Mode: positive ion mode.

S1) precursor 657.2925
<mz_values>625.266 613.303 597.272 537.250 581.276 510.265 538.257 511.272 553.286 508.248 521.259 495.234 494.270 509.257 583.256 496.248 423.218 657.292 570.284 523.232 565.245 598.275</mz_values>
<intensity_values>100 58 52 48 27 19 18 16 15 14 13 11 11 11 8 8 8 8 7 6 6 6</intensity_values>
<label>"C35H37N4O7+" "C35H41N4O6+" "C34H37N4O6+" "" "C34H37N4O5+" "C33H36NO4+" "" "C31H35N4O3+" "" "C33H34NO4+" "" "C27H33N3O6+•" "C33H36NO3+" "" "C33H35N4O6+" "C32H34NO4+" "" "C36H41N4O8+ (precursor)" "" "" "C33H33N4O5+" ""</label>
Result: C36H41N4O8+; most likely C36H40N4O8 as [M+H]+. No structure assigned. Likely class: Tetrapyrroles and derivatives. (p = 0.93). Elutes at 5.8 min.

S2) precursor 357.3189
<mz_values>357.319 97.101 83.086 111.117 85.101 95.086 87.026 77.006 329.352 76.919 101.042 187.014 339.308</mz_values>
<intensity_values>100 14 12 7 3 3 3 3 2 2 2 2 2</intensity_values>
<label>"C22H45OS+ (precursor)" "C7H13+" "C6H11+" "C8H15+" "C6H13+" "C7H11+" "C4H7S+" "C2H5OS+" "" "" "C5H9S+" "" "C22H43S+"</label>
Result: Ion formula probably C22H45OS+. (p = 0.59). Elutes at 6.2 min.

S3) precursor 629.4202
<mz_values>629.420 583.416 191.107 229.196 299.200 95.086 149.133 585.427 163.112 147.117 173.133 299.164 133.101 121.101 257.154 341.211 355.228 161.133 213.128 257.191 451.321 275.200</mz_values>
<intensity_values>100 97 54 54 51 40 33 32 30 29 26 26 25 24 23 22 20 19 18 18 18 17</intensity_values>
<label>"C41H57O5+ (precursor)" "C40H55O3+" "C12H15O2+" "C17H25+" "C20H27O2+" "C7H11+" "C11H17+" "" "C11H15O+" "C11H15+" "C13H17+" "C19H23O3+" "C10H13+" "C9H13+" "C17H21O2+" "C22H29O3+" "C23H31O3+" "C12H17+" "C15H17O+" "C18H25O+" "C30H43O3+" "C18H27O2+"</label>
Result: Ion formula probably C41H57O5+. (p = 0.76). Elutes at 6.0 min.

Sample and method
Source: Cucumis melo
Mass spectrometer: Q Exactive
Treatment: Pseudomonas 3610
Material: leaf 2
Project: bacterized plants
Keywords: Bacterized plants
Accession: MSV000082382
